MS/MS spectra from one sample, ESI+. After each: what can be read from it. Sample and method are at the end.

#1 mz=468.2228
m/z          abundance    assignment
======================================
107.086      30           C8H11+
295.133      31
313.144      30
327.159      34           C20H23O4+ loss of C3H11NO5
355.154      37           C21H23O5+ loss of C2H11NO4
373.165      46           C21H25O6+ loss of C2H9NO3
387.181      53           C22H27O6+ loss of CH7NO3
401.159      45           C22H25O7+ loss of CH9NO2
405.195      36
415.169      60
415.215      34
419.174      39
433.185      100          C23H29O8+ loss of H2O + NH3
451.202      54
Call: Likely formula C23H30O9 ([M+NH4]+, ion C23H34NO9+). RT = 6.6 min

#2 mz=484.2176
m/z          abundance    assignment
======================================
84.045       100
94.065       14
95.049       10           C6H7O+
357.133      11           C20H21O6+ loss of C3H13NO4
371.148      12
371.189      10
389.159      13           C21H25O7+ loss of C2H9NO3
403.173      13
407.170      10           C21H27O8+ loss of C2H7NO2
417.150      14
431.157      11
435.164      16           C22H27O9+ loss of CH7NO
449.174      27
467.191      12           C23H31O10+ loss of NH3
Call: Composition C23H34NO10+; not identified further. RT = 6.6 min

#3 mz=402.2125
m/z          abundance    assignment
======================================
275.092      45
275.128      54           C16H19O4+ loss of C3H13NO4
289.143      71           C17H21O4+ loss of C2H11NO4
307.117      51           C16H19O6+ loss of C3H13NO2
307.154      68           C17H23O5+ loss of C2H9NO3
317.138      50           C18H21O5+ loss of CH11NO3
321.170      58           C18H25O5+ loss of CH7NO3
335.112      40
335.149      73           C18H23O6+ loss of CH9NO2
349.164      71           C19H25O6+ loss of 2 H2O + NH3
353.123      53
353.160      61           C18H25O7+ loss of CH7NO
367.138      44
367.175      100          C19H27O7+ loss of H2O + NH3
Call: Likely formula C19H28O8 ([M+NH4]+, ion C19H32NO8+). RT = 6.7 min

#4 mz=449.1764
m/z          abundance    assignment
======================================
79.055       17           C6H7+
81.070       13           C6H9+
91.054       33           C7H7+
93.070       17           C7H9+
105.070      23           C8H9+
117.070      16           C9H9+
119.086      13           C9H11+
129.070      16           C10H9+
131.086      25           C10H11+
143.086      17           C11H11+
145.065      14           C10H9O+
169.101      16           C13H13+
431.165      100          C18H27N2O10+ loss of H2O
449.176      21           C18H29N2O11+ (precursor)
Call: Formula only (level 4): ion C18H29N2O11+; adduct uncertain. RT = 6.7 min

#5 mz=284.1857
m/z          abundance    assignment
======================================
93.070       13           C7H9+ loss of C8H17NO4
99.080       12           C6H11O+ loss of C9H15NO3
109.101      26           C8H13+ loss of C7H13NO4
111.044      51           C6H7O2+ loss of C9H19NO2
121.101      14           C9H13+ loss of C6H13NO4
173.096      25           C12H13O+ loss of C3H13NO3
181.122      18           C11H17O2+ loss of C4H9NO2
189.127      17           C13H17O+ loss of C2H9NO3
191.107      32           C12H15O2+ loss of C3H11NO2
207.138      26           C13H19O2+ loss of C2H7NO2
209.117      100          C12H17O3+ loss of C3H9NO
235.060      14
249.149      33           C15H21O3+ loss of H2O + NH3
267.159      58           C15H23O4+ loss of NH3
Call: Likely formula C15H22O4 ([M+NH4]+, ion C15H26NO4+). RT = 6.7 min

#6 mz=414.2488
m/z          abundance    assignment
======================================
83.049       40           C5H7O+
95.049       32           C6H7O+
95.086       33           C7H11+
109.065      28           C7H9O+
125.060      45           C7H9O2+
137.096      25           C9H13O+
139.112      25           C9H15O+
143.070      46           C7H11O3+
165.091      68           C10H13O2+
183.102      100          C10H15O3+
201.112      35           C10H17O4+
207.102      23           C12H15O3+
214.144      34           C11H20NO3+
379.176      26
Call: Likely formula C21H35NO7 ([M+H]+, ion C21H36NO7+). RT = 6.8 min

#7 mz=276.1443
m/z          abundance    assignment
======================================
87.044       30           C4H7O2+ loss of C8H15NO4
155.070      100          C8H11O3+ loss of C4H11NO3
167.070      20           C9H11O3+ loss of C3H11NO3
169.086      10           C9H13O3+ loss of C3H9NO3
173.081      22           C8H13O4+ loss of C4H9NO2
183.102      9            C10H15O3+ loss of C2H7NO3
195.065      5            C10H11O4+ loss of C2H11NO2
199.096      6            C10H15O4+ loss of C2H7NO2
227.092      17           C11H15O5+ loss of CH7NO
227.127      6
241.107      11           C12H17O5+ loss of H2O + NH3
244.097      5
259.118      69           C12H19O6+ loss of NH3
276.144      16           C12H22NO6+ (precursor)
Call: Composition C12H22NO6+; not identified further. RT = 6.8 min

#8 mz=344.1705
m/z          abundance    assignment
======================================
181.086      36           C10H13O3+ loss of C6H13NO4
207.102      35           C12H15O3+ loss of C4H11NO4
217.086      26           C13H13O3+ loss of C3H13NO4
225.076      27           C11H13O5+ loss of C5H13NO2
235.097      45           C13H15O4+ loss of C3H11NO3
249.112      61           C14H17O4+ loss of C2H9NO3
267.123      39           C14H19O5+ loss of C2H7NO2
277.107      56           C15H17O5+ loss of CH9NO2
281.003      23
281.139      29           C15H21O5+ loss of CH5NO2
295.118      43           C15H19O6+ loss of CH7NO
309.133      96           C16H21O6+ loss of H2O + NH3
309.170      24
327.144      100          C16H23O7+ loss of NH3
Call: Likely formula C16H22O7 ([M+NH4]+, ion C16H26NO7+). RT = 6.8 min

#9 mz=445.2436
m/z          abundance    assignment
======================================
83.049       28           C5H7O+
95.049       8            C6H7O+
101.060      22           C5H9O2+
119.070      94           C5H11O3+
135.081      9            C9H11O+
137.081      100          C5H13O4+
151.039      8            C8H7O3+
161.096      8            C11H13O+
165.091      9            C10H13O2+
179.107      28           C11H15O2+
207.102      48           C12H15O3+
225.112      68           C12H17O4+
309.170      21           C17H25O5+ loss of C5H12O4
427.233      27           C22H35O8+ loss of H2O
Call: Best ion formula, uncertain: C22H37O9+. RT = 6.9 min

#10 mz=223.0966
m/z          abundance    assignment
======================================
107.086      44           C8H11+ loss of C4H4O4
121.101      35           C9H13+ loss of C3H2O4
123.081      31           C8H11O+ loss of C4H4O3
139.112      39           C9H15O+ loss of C3O3
149.024      32           C8H5O3+ loss of C4H10O
163.076      33           C10H11O2+ loss of C2H4O2
163.112      82
165.091      69           C10H13O2+ loss of C2H2O2
177.128      61
179.107      91           C11H15O2+ loss of CO2
181.086      100          C10H13O3+ loss of C2H2O
191.107      28
205.122      46
223.095      29           C12H15O4+ (precursor)
Call: Likely formula C12H14O4 ([M+H]+, ion C12H15O4+). RT = 6.9 min

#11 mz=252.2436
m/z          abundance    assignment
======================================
83.086       2            C6H11+ loss of C9H19N3
117.054      1
125.107      16           C7H13N2+ loss of C8H17N
153.139      1            C9H17N2+ loss of C6H13N
157.065      1
170.165      2            C9H20N3+ loss of C6H10
192.101      1
207.186      4            C13H23N2+ loss of C2H7N
217.087      1
217.123      1
220.097      2
235.133      1
252.244      100          C15H30N3+ (precursor)
Call: Likely formula C15H29N3 ([M+H]+, ion C15H30N3+). RT = 7.0 min.
Structure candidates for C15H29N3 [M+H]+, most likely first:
- 0.51 2,3-dicyclohexyl-1,1-dimethylguanidine, CN(C)C(=NC1CCCCC1)NC1CCCCC1
- 0.49 none of these

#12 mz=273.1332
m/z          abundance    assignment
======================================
95.086       65           C7H11+ loss of C6H10O6
107.086      62           C8H11+ loss of C5H10O6
121.065      40           C8H9O+ loss of C5H12O5
135.080      77           C9H11O+ loss of C4H10O5
155.070      43           C8H11O3+ loss of C5H10O3
163.076      100          C10H11O2+ loss of C3H10O4
167.107      41           C10H15O2+ loss of C3H6O4
173.060      34           C11H9O2+ loss of C2H12O4
177.091      96           C11H13O2+ loss of C2H8O4
181.086      40           C10H13O3+ loss of C3H8O3
191.070      30           C11H11O3+ loss of C2H10O3
205.086      59           C12H13O3+ loss of CH8O3
223.097      73           C12H15O4+ loss of CH6O2
241.107      53           C12H17O5+ loss of CH4O
Call: Composition C13H21O6+; not identified further. RT = 7.0 min

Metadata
Source given for the study: Ocean Environmental Samples
Mass spectrometer: Q Exactive
This injection: method: Q Exactive LC-MS
Study: 220420 PlumesBlooms EnvMetabOrbi
